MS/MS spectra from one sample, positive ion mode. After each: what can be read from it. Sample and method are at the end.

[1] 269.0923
269.093:100[C15H13N2O3+ precursor] 254.069:14[C14H10N2O3+•] 253.098:2 226.075:3 198.076:6 197.072:62[C12H9N2O+ (C3H4O2 lost)] 119.037:2 92.026:2
Result: C15H13N2O3+; most likely C15H12N2O3 as [M+H]+. No structure assigned. Confidence 0.93. Observed at 5.9 min.
Chance of each structure for C15H12N2O3 [M+H]+: 2-(4-hydroxy-3-methoxyphenyl)-3H-quinazolin-4-one, COc1cc(-c2nc3ccccc3c(=O)[nH]2)ccc1O 12% | none of these 88%

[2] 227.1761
227.176:19[C12H23N2O2+ precursor] 199.181:24[C11H23N2O+ (CO lost)] 182.155:9[C11H20NO+ (CH3NO lost)] 155.163:4 154.160:67[C10H20N+ (C2H3NO2 lost)] 126.092:4 114.092:21[C6H12NO+] 87.100:6 86.097:100[C5H12N+] 85.039:3
Result: Ion formula C12H23N2O2+; adduct and structure open. Class: Carboxylic acids and derivatives. Confidence 1.00. Observed at 5.9 min.

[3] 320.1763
320.176:24[C20H22N3O+ precursor] 262.142:11 261.139:100[C18H17N2+ (C2H5NO lost)] 183.092:23[C12H11N2+] 182.084:4 156.082:7[C11H10N+] 129.071:4[C10H9+] 91.055:27[C7H7+]
Result: C20H22N3O+; most likely C20H21N3O as [M+H]+. No structure assigned. Confidence 0.98. Observed at 5.9 min.
Chance of each structure for C20H21N3O [M+H]+: CC(=O)NC(Cc1ccccc1)c1ncc(Cc2ccccc2)[nH]1 (in silico) 17% | none of these 83%

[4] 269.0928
269.092:100[C15H13N2O3+ precursor] 254.069:9[C14H10N2O3+•] 253.099:9 226.071:4 198.077:4 197.071:61[C12H9N2O+ (C3H4O2 lost)] 169.077:5[C11H9N2+] 168.067:3 167.063:4 119.039:4
Result: C15H13N2O3+; most likely C15H12N2O3 as [M+H]+. No structure assigned. Confidence 0.93. Observed at 5.9 min.
Chance of each structure for C15H12N2O3 [M+H]+: 2-(4-hydroxy-3-methoxyphenyl)-3H-quinazolin-4-one, COc1cc(-c2nc3ccccc3c(=O)[nH]2)ccc1O 11% | none of these 89%

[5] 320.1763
320.176:27[C20H22N3O+ precursor] 262.143:13 261.139:100[C18H17N2+ (C2H5NO lost)] 183.092:21[C12H11N2+] 182.085:4 156.082:6[C11H10N+] 129.071:4[C10H9+] 91.055:24[C7H7+]
Result: C20H22N3O+; most likely C20H21N3O as [M+H]+. No structure assigned. Confidence 0.98. Observed at 5.9 min.
Chance of each structure for C20H21N3O [M+H]+: CC(=O)NC(Cc1ccccc1)c1ncc(Cc2ccccc2)[nH]1 (in silico) 17% | none of these 83%

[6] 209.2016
209.202:100[C13H25N2+ precursor] 151.088:1 128.127:1 127.124:14[C7H15N2+ (C6H10 lost)] 100.112:1[C6H14N+] 83.086:1[C6H11+] 55.055:2[C4H7+]
Result: C13H25N2+; most likely C13H24N2 as [M+H]+. No structure assigned. Confidence 0.89. Observed at 5.9 min.

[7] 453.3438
228.179:15 227.176:100[C12H23N2O2+] 199.181:9[C11H23N2O+] 182.154:6[C11H20NO+] 154.159:13[C10H20N+] 114.092:4[C6H12NO+] 86.097:19[C5H12N+]
Result: Ion formula C24H45N4O4+; adduct and structure open. Class: Carboxylic acids and derivatives. Confidence 1.00. Observed at 5.9 min.

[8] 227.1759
227.176:39[C12H23N2O2+ precursor] 199.181:27[C11H23N2O+ (CO lost)] 182.154:24[C11H20NO+ (CH3NO lost)] 155.163:5 154.160:69[C10H20N+ (C2H3NO2 lost)] 114.092:30[C6H12NO+] 98.097:4[C6H12N+] 87.100:4 86.097:100[C5H12N+] 85.040:3
Result: Ion formula C12H23N2O2+; adduct and structure open. Class: Carboxylic acids and derivatives. Confidence 1.00. Observed at 5.9 min.

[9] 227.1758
227.176:30[C12H23N2O2+ precursor] 199.182:18[C11H23N2O+ (CO lost)] 182.155:20[C11H20NO+ (CH3NO lost)] 154.160:48[C10H20N+ (C2H3NO2 lost)] 114.092:26[C6H12NO+] 98.097:5[C6H12N+] 87.100:6 86.097:100[C5H12N+]
Result: Ion formula C12H23N2O2+; adduct and structure open. Class: Carboxylic acids and derivatives. Confidence 1.00. Observed at 6.0 min.

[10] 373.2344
355.223:65[C18H31N2O5+ (H2O lost)] 337.213:25[C18H29N2O4+ (2 H2O lost)] 170.117:42[C9H16NO2+] 168.102:44[C9H14NO2+] 152.107:100[C9H14NO+] 134.097:30[C9H12N+] 132.066:39[C5H10NO3+] 122.097:29[C8H12N+] 99.081:23[C6H11O+] 84.081:97[C5H10N+]
Result: C18H33N2O6+; most likely C18H32N2O6 as [M+H]+. No structure assigned. Class: Carboxylic acids and derivatives. Confidence 0.97. Observed at 6.0 min.

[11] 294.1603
294.160:100[C18H20N3O+ precursor] 196.096:1 195.092:19[C13H11N2+ (C5H9NO lost)] 169.075:1 168.081:1[C12H10N+] 117.045:1[C7H5N2+] 105.045:2[C6H5N2+] 93.056:1 92.050:19[C6H6N+] 72.081:8[C4H10N+]
Result: Ion formula C18H20N3O+; adduct and structure open. Confidence 0.99. Observed at 6.0 min.

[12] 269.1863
269.186:100[C14H25N2O3+ precursor] 251.176:18[C14H23N2O2+ (H2O lost)] 233.165:28[C14H21N2O+ (2 H2O lost)] 213.124:13[C10H17N2O3+ (C4H8 lost)] 191.155:11[C12H19N2+ (C2H6O3 lost)] 179.154:7[C11H19N2+ (C3H6O3 lost)] 148.100:8[C9H12N2+•] 147.092:7[C9H11N2+] 122.084:18[C7H10N2+•] 121.077:15[C7H9N2+]
Result: C14H25N2O3+; most likely C14H24N2O3 as [M+H]+. No structure assigned. Class: Diazines. Confidence 0.96. Observed at 6.0 min.

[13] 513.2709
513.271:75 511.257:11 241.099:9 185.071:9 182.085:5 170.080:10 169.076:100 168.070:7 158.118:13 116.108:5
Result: Unknown. Observed at 6.0 min.

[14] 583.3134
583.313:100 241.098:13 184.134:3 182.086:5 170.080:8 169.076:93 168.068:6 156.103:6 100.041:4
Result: Unassigned. Observed at 6.0 min.

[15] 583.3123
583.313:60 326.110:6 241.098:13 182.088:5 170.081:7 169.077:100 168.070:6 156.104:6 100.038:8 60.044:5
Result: No confident match or formula. Observed at 6.1 min.

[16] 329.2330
151.113:19[C10H15O+] 133.102:62[C10H13+] 121.102:21[C9H13+] 109.102:19[C8H13+] 109.065:31[C7H9O+] 107.086:27[C8H11+] 105.071:28[C8H9+] 93.071:21[C7H9+] 91.055:23[C7H7+] 81.071:100[C6H9+]
Result: Ion formula C18H33O5+; adduct and structure open. Another ion of the same compound would help confirm this. Confidence 0.96. Observed at 6.1 min.

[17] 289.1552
289.156:12[C16H21N2O3+ precursor] 272.148:12 271.145:100[C16H19N2O2+ (H2O lost)] 243.150:7[C15H19N2O+ (CH2O2 lost)] 173.072:17[C10H9N2O+] 161.070:5 160.064:21[C9H8N2O+•] 144.046:4[C9H6NO+] 120.045:5[C7H6NO+]
Result: C16H21N2O3+; most likely C16H20N2O3 as [M+H]+. No structure assigned. Class: Diazanaphthalenes. Confidence 0.99. Observed at 6.1 min.
Chance of each structure for C16H20N2O3 [M+H]+: O=C(O)CCCCCCCc1nc(=O)c2ccccc2[nH]1 (in silico) 14% | none of these 86%

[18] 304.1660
211.108:100[C10H15N2O3+ (C6H7N lost)] 174.055:11[C10H8NO2+] 169.098:43[C8H13N2O2+] 146.061:11[C9H8NO+] 141.103:45[C7H13N2O+] 132.045:10[C8H6NO+] 120.045:9[C7H6NO+] 113.108:20[C6H13N2+] 86.097:10[C5H12N+] 85.040:16[C3H5N2O+]
Result: C16H22N3O3+; most likely C16H21N3O3 as [M+H]+. No structure assigned. Class: Carboxylic acids and derivatives. Confidence 0.97. Observed at 6.1 min.
Chance of each structure for C16H21N3O3 [M+H]+: CC(C)CC1NC(=O)C(CC(=O)Nc2ccccc2)NC1=O (in silico) 16% | none of these 84%

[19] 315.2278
297.217:18[C16H29N2O3+ (H2O lost)] 279.207:52[C16H27N2O2+ (2 H2O lost)] 158.082:9[C7H12NO3+] 153.102:10[C8H13N2O+] 140.144:8[C9H18N+] 140.071:34[C7H10NO2+] 123.117:23[C9H15+] 102.092:100[C5H12NO+] 84.081:12[C5H10N+] 81.070:7[C6H9+]
Result: C16H31N2O4+; most likely C16H30N2O4 as [M+H]+. No structure assigned. Class: Carboxylic acids and derivatives. Confidence 0.98. Observed at 6.2 min.

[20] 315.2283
297.219:14[C16H29N2O3+ (H2O lost)] 279.207:42[C16H27N2O2+ (2 H2O lost)] 158.082:11[C7H12NO3+] 153.103:10[C8H13N2O+] 140.071:29[C7H10NO2+] 130.087:7[C6H12NO2+] 123.117:21[C9H15+] 102.091:100[C5H12NO+] 84.081:14[C5H10N+] 81.070:8[C6H9+]
Result: C16H31N2O4+; most likely C16H30N2O4 as [M+H]+. No structure assigned. Class: Carboxylic acids and derivatives. Confidence 0.97. Observed at 6.2 min.

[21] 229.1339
229.134:100[C14H17N2O+ precursor] 135.093:2 123.092:27[C7H11N2+] 122.085:47[C7H10N2+•] 121.077:22[C7H9N2+] 107.050:34[C7H7O+] 105.045:3[C6H5N2+] 95.060:2[C5H7N2+] 95.051:2 80.050:6[C5H6N+]
Result: C14H17N2O+; most likely C14H16N2O as [M+H]+. No structure assigned. Confidence 0.99. Observed at 6.2 min.

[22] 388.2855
388.285:11[C24H38NO3+ precursor] 371.276:18 370.274:100[C24H36NO2+ (H2O lost)] 353.250:15[C24H33O2+ (H2O + NH3 lost)] 352.264:30[C24H34NO+ (2 H2O lost)] 335.237:20[C24H31O+ (2 H2O + NH3 lost)] 197.132:7 159.117:6[C12H15+] 143.086:6[C11H11+] 100.076:26[C5H10NO+]
Result: Ion formula C24H38NO3+; adduct and structure open. Class: Steroids and steroid derivatives. Confidence 1.00. Observed at 6.2 min.

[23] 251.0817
251.082:11[C15H11N2O2+ precursor] 234.075:10 233.071:100[C15H9N2O+ (H2O lost)] 205.077:13[C14H9N2+ (CH2O2 lost)] 179.061:3 177.058:4 169.065:4 151.055:4
Result: C15H11N2O2+; most likely C15H10N2O2 as [M+H]+. No structure assigned. Class: Diazanaphthalenes. Confidence 0.99. Observed at 6.2 min.
Chance of each structure for C15H10N2O2 [M+H]+: 2-quinoxalin-2-ylbenzoic acid, O=C(O)c1ccccc1-c1cnc2ccccc2n1 24% | 3-phenylquinoxaline-5-carboxylic acid, O=C(O)c1cccc2ncc(-c3ccccc3)nc12 5% | 2-quinazolin-2-ylbenzoic acid, O=C(O)c1ccccc1-c1ncc2ccccc2n1 3% | none of these 68%

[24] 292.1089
292.109:100[C17H14N3O2+ precursor] 274.098:41[C17H12N3O+ (H2O lost)] 264.114:11[C16H14N3O+ (CO lost)] 247.087:11[C16H11N2O+ (CH3NO lost)] 161.071:24[C9H9N2O+] 160.064:28[C9H8N2O+•] 146.061:12[C9H8NO+] 132.045:29[C8H6NO+] 120.045:18[C7H6NO+] 104.050:7[C7H6N+]
Result: C17H14N3O2+; most likely C17H13N3O2 as [M+H]+. No structure assigned. Class: Diazanaphthalenes. Confidence 0.99. Observed at 6.2 min.
Chance of each structure for C17H13N3O2 [M+H]+: O=C1Nc2ccccc2C1Cc1nc2ccccc2c(=O)[nH]1 (in silico) 13% | O=c1c2ccccc2nc2n1C1Nc3ccccc3C1(O)C2 8% | none of these 79%

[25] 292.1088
292.109:100[C17H14N3O2+ precursor] 274.098:41[C17H12N3O+ (H2O lost)] 264.113:15[C16H14N3O+ (CO lost)] 247.087:13[C16H11N2O+ (CH3NO lost)] 161.071:27[C9H9N2O+] 160.064:30[C9H8N2O+•] 146.061:15[C9H8NO+] 132.045:33[C8H6NO+] 128.050:10[C9H6N+] 120.045:19[C7H6NO+]
Result: C17H14N3O2+; most likely C17H13N3O2 as [M+H]+. No structure assigned. Class: Diazanaphthalenes. Confidence 0.99. Observed at 6.2 min.
Chance of each structure for C17H13N3O2 [M+H]+: O=C1Nc2ccccc2C1Cc1nc2ccccc2c(=O)[nH]1 (in silico) 13% | O=c1c2ccccc2nc2n1C1Nc3ccccc3C1(O)C2 8% | none of these 79%

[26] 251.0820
251.082:11[C15H11N2O2+ precursor] 234.074:9 233.071:100[C15H9N2O+ (H2O lost)] 205.077:12[C14H9N2+ (CH2O2 lost)] 178.067:6[C13H8N+ (C2H3NO2 lost)] 177.058:3 105.044:3
Result: C15H11N2O2+; most likely C15H10N2O2 as [M+H]+. No structure assigned. Class: Diazanaphthalenes. Confidence 0.99. Observed at 6.3 min.
Chance of each structure for C15H10N2O2 [M+H]+: 2-quinoxalin-2-ylbenzoic acid, O=C(O)c1ccccc1-c1cnc2ccccc2n1 24% | 3-phenylquinoxaline-5-carboxylic acid, O=C(O)c1cccc2ncc(-c3ccccc3)nc12 5% | 2-quinazolin-2-ylbenzoic acid, O=C(O)c1ccccc1-c1ncc2ccccc2n1 3% | none of these 68%

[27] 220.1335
179.127:10 178.123:100[C11H16NO+ (C2H2O lost)] 161.096:26[C11H13O+ (C2H5NO lost)] 160.112:11[C11H14N+ (C2H4O2 lost)] 143.086:14[C11H11+ (C2H7NO2 lost)] 128.063:12[C10H8+•] 117.070:4 91.055:49[C7H7+]
Result: C13H18NO2+; most likely C13H17NO2 as [M+H]+. No structure assigned. Class: Benzene and substituted derivatives. Confidence 0.99. Observed at 6.3 min.
Chance of each structure for C13H17NO2 [M+H]+: N-(3-oxo-1-phenylpentan-2-yl)acetamide, CCC(=O)C(Cc1ccccc1)NC(C)=O 45% | N-(3-oxo-5-phenylpentan-2-yl)acetamide, CC(=O)NC(C)C(=O)CCc1ccccc1 4% | none of these 51%

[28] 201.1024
201.102:100[C12H13N2O+ precursor] 184.098:2 183.092:33[C12H11N2+ (H2O lost)] 173.108:3[C11H13N2+ (CO lost)] 156.081:3[C11H10N+ (CH3NO lost)] 140.053:2 130.067:2 117.058:1 105.045:3[C6H5N2+ (C6H8O lost)] 104.050:11[C7H6N+ (C5H7NO lost)]
Result: C12H13N2O+; most likely C12H12N2O as [M+H]+. No structure assigned. Confidence 0.90. Observed at 6.3 min.

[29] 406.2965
406.296:43[C24H40NO4+ precursor] 389.270:23[C24H37O4+ (NH3 lost)] 371.258:40[C24H35O3+ (H2O + NH3 lost)] 354.252:19 353.248:100[C24H33O2+ (2 H2O + NH3 lost)] 335.237:17[C24H31O+ (H9NO3 lost)] 325.252:22 307.242:18[C23H31+ (CH9NO4 lost)] 197.132:17[C15H17+] 145.102:13[C11H13+]
Result: Ion formula C24H40NO4+; adduct and structure open. Class: Steroids and steroid derivatives. Confidence 0.99. Observed at 6.3 min.

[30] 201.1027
201.102:100[C12H13N2O+ precursor] 184.096:2 183.092:24[C12H11N2+ (H2O lost)] 168.070:2 156.081:3[C11H10N+ (CH3NO lost)] 115.056:2 114.048:2 104.049:11 91.055:2[C7H7+] 53.039:2[C4H5+]
Result: C12H13N2O+; most likely C12H12N2O as [M+H]+. No structure assigned. Confidence 0.92. Observed at 6.3 min.

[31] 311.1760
311.176:100[C19H23N2O2+ precursor] 293.166:5[C19H21N2O+ (H2O lost)] 195.092:15[C13H11N2+] 183.088:6 182.085:66[C12H10N2+•] 181.077:5[C12H9N2+]
Result: C19H23N2O2+; most likely C19H22N2O2 as [M+H]+. No structure assigned. Confidence 0.98. Observed at 6.3 min.
Chance of each structure for C19H22N2O2 [M+H]+: O=C(O)CCCCCCCc1nccc2c1[nH]c1ccccc12 (in silico) 17% | none of these 83%

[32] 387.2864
369.276:14[C20H37N2O4+ (H2O lost)] 352.268:11 351.265:75[C20H35N2O3+ (2 H2O lost)] 334.258:13 333.253:100 227.175:9 123.117:11[C9H15+] 102.092:81[C5H12NO+] 97.102:11[C7H13+] 84.081:13[C5H10N+]
Result: C20H39N2O5+; most likely C20H38N2O5 as [M+H]+. No structure assigned. Class: Carboxylic acids and derivatives. Confidence 0.93. Observed at 6.4 min.

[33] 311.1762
311.176:100[C19H23N2O2+ precursor] 293.166:5[C19H21N2O+ (H2O lost)] 196.097:2 195.092:16[C13H11N2+] 183.088:6 182.084:66[C12H10N2+•] 181.077:6[C12H9N2+]
Result: C19H23N2O2+; most likely C19H22N2O2 as [M+H]+. No structure assigned. Confidence 0.98. Observed at 6.4 min.
Chance of each structure for C19H22N2O2 [M+H]+: O=C(O)CCCCCCCc1nccc2c1[nH]c1ccccc12 (in silico) 17% | none of these 83%

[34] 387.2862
369.276:19[C20H37N2O4+ (H2O lost)] 352.268:12 351.265:83[C20H35N2O3+ (2 H2O lost)] 334.257:15 333.254:100[C20H33N2O2+ (3 H2O lost)] 212.128:12[C11H18NO3+] 125.096:12[C8H13O+] 123.117:12[C9H15+] 102.092:85[C5H12NO+] 97.101:13[C7H13+]
Result: C20H39N2O5+; most likely C20H38N2O5 as [M+H]+. No structure assigned. Class: Carboxylic acids and derivatives. Confidence 0.93. Observed at 6.4 min.

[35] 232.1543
145.144:7 144.139:95[C8H18NO+ (C3H4O3 lost)] 109.102:100[C8H13+] 106.051:85[C3H8NO3+] 91.054:12[C7H7+] 88.040:12[C3H6NO2+] 81.070:9[C6H9+] 67.055:16[C5H7+] 60.045:18[C2H6NO+] 57.071:7[C4H9+]
Result: Ion formula C11H22NO4+; adduct and structure open. Confidence 1.00. Observed at 6.4 min.

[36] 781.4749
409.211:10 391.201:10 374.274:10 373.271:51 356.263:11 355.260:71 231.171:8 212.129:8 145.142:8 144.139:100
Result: Not annotated. Observed at 6.4 min.

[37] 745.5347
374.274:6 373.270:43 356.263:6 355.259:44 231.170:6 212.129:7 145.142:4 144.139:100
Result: No annotation. Observed at 6.5 min.

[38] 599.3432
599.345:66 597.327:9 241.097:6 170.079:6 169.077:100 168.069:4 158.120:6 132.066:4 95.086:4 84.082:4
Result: No annotation. Observed at 6.5 min.

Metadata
Species: Streptomyces sp. BRA-346
Mass spectrometer: ESI-qQTOF Impact II
Study design: Streptomyces sp. BRA-346 was cultured in A1 medium with or without chemical elicitors to induce epoxyketone peptide production. Crude ethyl acetate extracts and 50% methanol C8 fractions were compared by UPLC-MS/MS and molecular networking.
This injection: medium: A1 medium; treatment: ampicillin; dose: 100 ug/ml
Title: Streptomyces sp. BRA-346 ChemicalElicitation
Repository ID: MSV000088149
